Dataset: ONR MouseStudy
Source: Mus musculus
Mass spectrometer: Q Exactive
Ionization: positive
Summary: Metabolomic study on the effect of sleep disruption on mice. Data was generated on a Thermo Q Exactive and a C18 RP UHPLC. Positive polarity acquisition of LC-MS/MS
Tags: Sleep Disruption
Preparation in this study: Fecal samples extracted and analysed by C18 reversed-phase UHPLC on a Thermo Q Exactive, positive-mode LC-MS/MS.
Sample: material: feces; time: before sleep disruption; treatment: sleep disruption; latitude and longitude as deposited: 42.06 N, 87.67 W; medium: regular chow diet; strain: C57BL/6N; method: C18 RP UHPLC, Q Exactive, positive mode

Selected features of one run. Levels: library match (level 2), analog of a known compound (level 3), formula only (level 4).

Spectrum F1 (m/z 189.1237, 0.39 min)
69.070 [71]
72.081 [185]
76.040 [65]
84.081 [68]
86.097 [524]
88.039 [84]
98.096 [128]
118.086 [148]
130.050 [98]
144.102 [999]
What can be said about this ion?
Likely formula C8H16N2O3 ([M+H]+, ion C8H17N2O3+). Likely class: Carboxylic acids and derivatives.
Peak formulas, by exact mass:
  144.102: C7H14NO2+ (loss of CH3NO)
  130.050: C5H8NO3+ (loss of C3H9N)
  118.086: C5H12NO2+ (loss of C3H5NO)
  98.096: C6H12N+ (loss of C2H5NO3)
  88.039: C3H6NO2+ (loss of C5H11NO)
  86.097: C5H12N+ (loss of C3H5NO3)
  84.081: C5H10N+ (loss of C3H7NO3)
  76.040: C2H6NO2+ (loss of C6H11NO)
  72.081: C4H10N+ (loss of C4H7NO3)
  69.070: C5H9+ (loss of C3H8N2O3)
Candidates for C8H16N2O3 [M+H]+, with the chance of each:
  0.14 Ala-Val, CC(N)C(=O)NC(C(=O)O)C(C)C
  0.04 2-(3-aminopropanoylamino)-3-methylbutanoic acid, CC(C)C(NC(=O)CCN)C(=O)O
  0.82 something else

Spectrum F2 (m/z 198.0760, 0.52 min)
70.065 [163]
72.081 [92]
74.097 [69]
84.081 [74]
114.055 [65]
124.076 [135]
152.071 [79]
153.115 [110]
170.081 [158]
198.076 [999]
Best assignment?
Composition C9H12NO4+; not identified further. Likely class: Carboxylic acids and derivatives.
Peak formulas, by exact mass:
  198.076: C9H12NO4+ (precursor)
  170.081: C8H12NO3+ (loss of CO)
  152.071: C8H10NO2+ (loss of CH2O2)
  124.076: C7H10NO+ (loss of C2H2O3)
  114.055: C5H8NO2+ (loss of C4H4O2)
  84.081: C5H10N+ (loss of C4H2O4)
  70.065: C4H8N+ (loss of C5H4O4)

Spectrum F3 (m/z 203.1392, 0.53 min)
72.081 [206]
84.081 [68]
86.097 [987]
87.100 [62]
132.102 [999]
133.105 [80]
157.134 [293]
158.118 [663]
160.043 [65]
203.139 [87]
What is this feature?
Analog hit: Gly-Ile | CCC(C)C(NC(=O)CN)C(=O)O | [M+H]+ | delta +14.0157 | +CH2. Formula C9H18N2O3, [M+H]+. The scaffold is a hypothesis.
Peak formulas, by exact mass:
  203.139: C9H19N2O3+ (precursor)
  158.118: C8H16NO2+ (loss of CH3NO)
  157.134: C8H17N2O+ (loss of CH2O2)
  132.102: C6H14NO2+ (loss of C3H5NO)
  86.097: C5H12N+ (loss of C4H7NO3)
  84.081: C5H10N+ (loss of C4H9NO3)
  72.081: C4H10N+ (loss of C5H9NO3)

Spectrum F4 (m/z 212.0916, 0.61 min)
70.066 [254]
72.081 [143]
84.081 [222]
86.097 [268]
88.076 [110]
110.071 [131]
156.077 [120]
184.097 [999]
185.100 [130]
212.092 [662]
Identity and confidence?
Composition C10H14NO4+; not identified further.
Peak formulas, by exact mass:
  212.092: C10H14NO4+ (precursor)
  184.097: C9H14NO3+ (loss of CO)
  88.076: C4H10NO+ (loss of C6H4O3)
  84.081: C5H10N+ (loss of C5H4O4)
  72.081: C4H10N+ (loss of C6H4O4)
  70.066: C4H8N+ (loss of C6H6O4)

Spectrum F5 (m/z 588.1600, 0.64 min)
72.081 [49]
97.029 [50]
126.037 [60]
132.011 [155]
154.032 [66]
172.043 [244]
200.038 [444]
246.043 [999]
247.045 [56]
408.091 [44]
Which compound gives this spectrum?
Not annotated.

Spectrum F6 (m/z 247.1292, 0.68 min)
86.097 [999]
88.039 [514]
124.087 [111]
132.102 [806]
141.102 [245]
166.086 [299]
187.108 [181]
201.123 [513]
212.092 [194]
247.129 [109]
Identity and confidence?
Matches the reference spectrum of aspartylleucine. Formula C10H18N2O5, ion [M+H]+, structure CC(C)CC(NC(=O)C(N)CC(=O)O)C(=O)O. Stereochemistry is not determined.
Peak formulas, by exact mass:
  247.129: C10H19N2O5+ (precursor)
  212.092: C10H14NO4+ (loss of H2O + NH3)
  201.123: C9H17N2O3+ (loss of CH2O2)
  187.108: C8H15N2O3+ (loss of C2H4O2)
  166.086: C9H12NO2+ (loss of CH7NO3)
  141.102: C7H13N2O+ (loss of C3H6O4)
  132.102: C6H14NO2+ (loss of C4H5NO3)
  88.039: C3H6NO2+ (loss of C7H13NO3)
  86.097: C5H12N+ (loss of C5H7NO5)

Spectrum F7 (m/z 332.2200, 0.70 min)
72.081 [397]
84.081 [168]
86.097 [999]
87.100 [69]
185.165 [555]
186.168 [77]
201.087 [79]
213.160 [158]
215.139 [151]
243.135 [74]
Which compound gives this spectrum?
Likely formula C15H29N3O5 ([M+H]+, ion C15H30N3O5+).
Peak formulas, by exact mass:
  243.135: C11H19N2O4+ (loss of C4H11NO)
  215.139: C10H19N2O3+ (loss of C5H11NO2)
  213.160: C11H21N2O2+ (loss of C4H9NO3)
  201.087: C8H13N2O4+ (loss of C7H17NO)
  185.165: C10H21N2O+ (loss of C5H9NO4)
  86.097: C5H12N+
  84.081: C5H10N+
  72.081: C4H10N+
Candidates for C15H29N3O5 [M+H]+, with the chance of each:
  0.09 Leu-Val-Thr, CC(C)CC(N)C(=O)NC(C(=O)NC(C(=O)O)C(C)O)C(C)C
  0.03 Ile-Val-Thr, CCC(C)C(N)C(=O)NC(C(=O)NC(C(=O)O)C(C)O)C(C)C
  0.88 something else

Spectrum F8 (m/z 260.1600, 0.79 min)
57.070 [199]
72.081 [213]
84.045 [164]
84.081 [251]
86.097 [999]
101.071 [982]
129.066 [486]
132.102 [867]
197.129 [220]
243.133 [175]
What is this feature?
Likely formula C11H21N3O4 ([M+H]+, ion C11H22N3O4+). Likely class: Carboxylic acids and derivatives.
Peak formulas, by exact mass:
  243.133: C11H19N2O4+ (loss of NH3)
  197.129: C10H17N2O2+ (loss of CH5NO2)
  132.102: C6H14NO2+ (loss of C5H8N2O2)
  129.066: C5H9N2O2+ (loss of C6H13NO2)
  101.071: C4H9N2O+ (loss of C7H13NO3)
  86.097: C5H12N+ (loss of C6H10N2O4)
  84.081: C5H10N+ (loss of C6H12N2O4)
  84.045: C4H6NO+ (loss of C7H16N2O3)
  72.081: C4H10N+ (loss of C7H12N2O4)
  57.070: C4H9+

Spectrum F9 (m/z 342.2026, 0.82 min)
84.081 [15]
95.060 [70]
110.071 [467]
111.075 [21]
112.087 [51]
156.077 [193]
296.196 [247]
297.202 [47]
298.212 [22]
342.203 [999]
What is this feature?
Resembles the [M+H]+ spectrum of a known compound (CCCCCCCCC(=O)NC(Cc1c[nH]cn1)C(=O)O, m/z 296.1969); the precursor differs by +CH2O2. That gives C16H27N3O5 ([M+H]+). Treat the relationship as a lead only.
Peak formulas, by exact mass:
  342.203: C16H28N3O5+ (precursor)
  298.212: C15H28N3O3+ (loss of CO2)
  296.196: C15H26N3O3+ (loss of CH2O2)
  156.077: C6H10N3O2+ (loss of C10H18O3)
  112.087: C5H10N3+
  110.071: C5H8N3+
  95.060: C5H7N2+
  84.081: C5H10N+

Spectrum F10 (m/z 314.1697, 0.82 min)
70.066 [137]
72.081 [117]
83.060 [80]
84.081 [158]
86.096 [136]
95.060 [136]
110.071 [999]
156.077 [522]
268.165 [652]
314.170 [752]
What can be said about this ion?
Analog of C4:0 N-Acyl Histidine (CCCC(=O)NC(Cc1c[nH]cn1)C(=O)O); mass difference +88.0524, +C4H8O2. Formula C14H23N3O5, [M+H]+. The scaffold is a hypothesis.
Peak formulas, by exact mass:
  314.170: C14H24N3O5+ (precursor)
  268.165: C13H22N3O3+ (loss of CH2O2)
  156.077: C6H10N3O2+ (loss of C8H14O3)
  110.071: C5H8N3+
  95.060: C5H7N2+
  83.060: C4H7N2+

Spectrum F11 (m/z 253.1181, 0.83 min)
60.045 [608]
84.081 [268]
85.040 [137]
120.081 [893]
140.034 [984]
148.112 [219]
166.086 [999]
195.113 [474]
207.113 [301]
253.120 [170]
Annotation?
Level 3: C12H16N2O4 | [M+H]+ | Ser-phe or isomer | NC(CO)C(=O)NC(Cc1ccccc1)C(=O)O. (Organic acids and derivatives > Carboxylic acids and derivatives).
Peak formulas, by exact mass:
  253.120: C12H17N2O4+ (precursor)
  207.113: C11H15N2O2+ (loss of CH2O2)
  195.113: C10H15N2O2+ (loss of C2H2O2)
  166.086: C9H12NO2+ (loss of C3H5NO2)
  120.081: C8H10N+ (loss of C4H7NO4)
  84.081: C5H10N+ (loss of C7H7NO4)
  60.045: C2H6NO+ (loss of C10H11NO3)

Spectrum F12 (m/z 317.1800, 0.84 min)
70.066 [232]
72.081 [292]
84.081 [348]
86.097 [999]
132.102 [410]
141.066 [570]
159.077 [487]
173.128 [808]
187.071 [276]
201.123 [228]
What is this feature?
Likely formula C13H24N4O5 ([M+H]+, ion C13H25N4O5+).
Peak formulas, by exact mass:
  201.123: C9H17N2O3+ (loss of C4H8N2O2)
  187.071: C7H11N2O4+ (loss of C6H14N2O)
  173.128: C8H17N2O2+ (loss of C5H8N2O3)
  159.077: C6H11N2O3+ (loss of C7H14N2O2)
  141.066: C6H9N2O2+ (loss of C7H16N2O3)
  132.102: C6H14NO2+ (loss of C7H11N3O3)
  86.097: C5H12N+
  84.081: C5H10N+
  72.081: C4H10N+
  70.066: C4H8N+
Candidates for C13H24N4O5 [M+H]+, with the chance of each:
  0.05 Gln-Gly-Leu, CC(C)CC(NC(=O)CNC(=O)C(N)CCC(N)=O)C(=O)O
  0.05 Gln-Gly-Ile, CCC(C)C(NC(=O)CNC(=O)C(N)CCC(N)=O)C(=O)O
  0.90 something else

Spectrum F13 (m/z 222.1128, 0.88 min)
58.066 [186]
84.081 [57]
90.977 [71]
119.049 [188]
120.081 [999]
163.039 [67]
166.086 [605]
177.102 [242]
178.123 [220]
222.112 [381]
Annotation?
[M+H]+ of C12H15NO3; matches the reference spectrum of c1cccc(CC(NC(=O)CC)C(=O)O)c1.
Peak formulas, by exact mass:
  222.112: C12H16NO3+ (precursor)
  178.123: C11H16NO+ (loss of CO2)
  166.086: C9H12NO2+ (piece *NC(Cc1ccccc1)C(=O)O)
  163.039: C9H7O3+ (loss of C3H9N)
  120.081: C8H10N+ phenylalanine immonium
  119.049: C8H7O+ (loss of C4H9NO2)
  84.081: C5H10N+ (loss of C7H6O3)
  58.066: C3H8N+ (loss of C9H8O3)

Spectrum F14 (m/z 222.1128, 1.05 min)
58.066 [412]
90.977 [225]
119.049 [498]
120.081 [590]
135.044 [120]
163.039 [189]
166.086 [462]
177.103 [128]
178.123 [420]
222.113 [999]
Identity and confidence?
Likely formula C12H15NO3 ([M+H]+, ion C12H16NO3+).
Peak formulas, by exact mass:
  222.113: C12H16NO3+ (precursor)
  178.123: C11H16NO+ (loss of CO2)
  166.086: C9H12NO2+ (loss of C3H4O)
  163.039: C9H7O3+ (loss of C3H9N)
  135.044: C8H7O2+ (loss of C4H9NO)
  120.081: C8H10N+ (loss of C4H6O3)
  119.049: C8H7O+ (loss of C4H9NO2)
  58.066: C3H8N+ (loss of C9H8O3)

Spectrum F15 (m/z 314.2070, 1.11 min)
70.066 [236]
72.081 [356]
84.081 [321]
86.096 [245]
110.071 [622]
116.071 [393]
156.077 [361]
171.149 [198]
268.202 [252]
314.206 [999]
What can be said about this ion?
Likely formula C15H27N3O4 ([M+H]+, ion C15H28N3O4+).
Peak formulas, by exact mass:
  314.206: C15H28N3O4+ (precursor)
  268.202: C14H26N3O2+ (loss of CH2O2)
  171.149: C9H19N2O+ (loss of C6H9NO3)
  156.077: C6H10N3O2+ (loss of C9H18O2)
  116.071: C5H10NO2+ (loss of C10H18N2O2)
  110.071: C5H8N3+
  86.096: C5H12N+
  84.081: C5H10N+
  72.081: C4H10N+
  70.066: C4H8N+
Candidates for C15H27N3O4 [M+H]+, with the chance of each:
  0.16 Val-Val-Pro, CC(C)C(N)C(=O)NC(C(=O)N1CCCC1C(=O)O)C(C)C
  0.84 something else

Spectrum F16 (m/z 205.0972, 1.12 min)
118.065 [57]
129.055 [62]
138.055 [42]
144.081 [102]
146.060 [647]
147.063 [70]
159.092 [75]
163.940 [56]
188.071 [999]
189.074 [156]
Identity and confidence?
Neutral formula C11H12N2O2 ([M+H]+); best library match Tryptophan, SMILES NC(Cc1c[nH]c2ccccc12)C(=O)O. Ambiguous: O=C(O)CNCc1c[nH]c2ccccc12 fits too. Class: Indoles and derivatives.
Peak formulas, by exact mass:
  188.071: C11H10NO2+ (loss of NH3)
  159.092: C10H11N2+ (loss of CH2O2)
  146.060: C9H8NO+ (loss of C2H5NO)
  144.081: C10H10N+ (loss of CH3NO2)
  118.065: C8H8N+ (loss of C3H5NO2)

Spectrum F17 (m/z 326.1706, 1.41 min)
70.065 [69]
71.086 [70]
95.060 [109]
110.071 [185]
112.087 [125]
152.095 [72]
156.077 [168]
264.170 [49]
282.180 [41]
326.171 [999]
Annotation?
Likely formula C15H23N3O5 ([M+H]+, ion C15H24N3O5+).
Peak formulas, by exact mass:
  326.171: C15H24N3O5+ (precursor)
  282.180: C14H24N3O3+ (loss of CO2)
  264.170: C14H22N3O2+ (loss of CH2O3)
  156.077: C6H10N3O2+ (loss of C9H14O3)
  152.095: C8H12N2O+•
  112.087: C5H10N3+
  110.071: C5H8N3+
  95.060: C5H7N2+
  71.086: C5H11+
  70.065: C4H8N+
Candidates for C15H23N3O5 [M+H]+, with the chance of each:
  0.15 O=C(O)CCCCCCCC(=O)NC(Cc1cnc[nH]1)C(=O)O (in silico)
  0.85 something else

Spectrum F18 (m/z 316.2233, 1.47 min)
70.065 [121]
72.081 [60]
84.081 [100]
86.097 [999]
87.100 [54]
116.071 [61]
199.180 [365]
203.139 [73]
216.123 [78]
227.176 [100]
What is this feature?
Likely formula C15H29N3O4 ([M+H]+, ion C15H30N3O4+). Likely class: Polypeptides.
Peak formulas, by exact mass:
  227.176: C12H23N2O2+ (loss of C3H7NO2)
  216.123: C10H18NO4+ (loss of C5H12N2)
  203.139: C9H19N2O3+ (loss of C6H11NO)
  199.180: C11H23N2O+ (loss of C4H7NO3)
  116.071: C5H10NO2+
  86.097: C5H12N+
  84.081: C5H10N+
  72.081: C4H10N+
  70.065: C4H8N+
Candidates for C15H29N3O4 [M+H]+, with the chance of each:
  0.08 Ile-Ile-Ala, CCC(C)C(N)C(=O)NC(C(=O)NC(C)C(=O)O)C(C)CC
  0.06 Leu-Leu-Ala, CC(C)CC(N)C(=O)NC(CC(C)C)C(=O)NC(C)C(=O)O
  0.06 Ile-Leu-Ala, CCC(C)C(N)C(=O)NC(CC(C)C)C(=O)NC(C)C(=O)O
  0.05 Leu-Ile-Ala, CCC(C)C(NC(=O)C(N)CC(C)C)C(=O)NC(C)C(=O)O
  0.75 something else

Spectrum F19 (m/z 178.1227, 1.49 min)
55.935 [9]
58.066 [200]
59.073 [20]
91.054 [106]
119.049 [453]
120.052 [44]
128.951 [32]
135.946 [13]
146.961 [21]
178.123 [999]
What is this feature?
Composition C11H16NO+; not identified further. Likely class: Benzene and substituted derivatives.
Peak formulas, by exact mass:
  178.123: C11H16NO+ (precursor)
  119.049: C8H7O+ (loss of C3H9N)
  91.054: C7H7+ (loss of C4H9NO)
  58.066: C3H8N+ (loss of C8H8O)
Candidates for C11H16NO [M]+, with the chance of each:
  0.34 (3-formylphenyl)methyl-trimethylazanium, C[N+](C)(C)Cc1cccc(C=O)c1
  0.27 (2-formylphenyl)methyl-trimethylazanium, C[N+](C)(C)Cc1ccccc1C=O
  0.16 trimethyl(phenacyl)azanium, C[N+](C)(C)CC(=O)c1ccccc1
  0.04 (4-formylphenyl)methyl-trimethylazanium, C[N+](C)(C)Cc1ccc(C=O)cc1
  0.19 something else

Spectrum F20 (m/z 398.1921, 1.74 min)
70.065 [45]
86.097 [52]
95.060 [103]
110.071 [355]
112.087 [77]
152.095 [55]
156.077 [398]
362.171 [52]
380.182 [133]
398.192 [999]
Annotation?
Likely formula C18H27N3O7 ([M+H]+, ion C18H28N3O7+).
Peak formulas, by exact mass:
  398.192: C18H28N3O7+ (precursor)
  380.182: C18H26N3O6+ (loss of H2O)
  362.171: C18H24N3O5+ (loss of 2 H2O)
  156.077: C6H10N3O2+
  152.095: C8H12N2O+•
  112.087: C5H10N3+
  110.071: C5H8N3+
  95.060: C5H7N2+
  86.097: C5H12N+
  70.065: C4H8N+
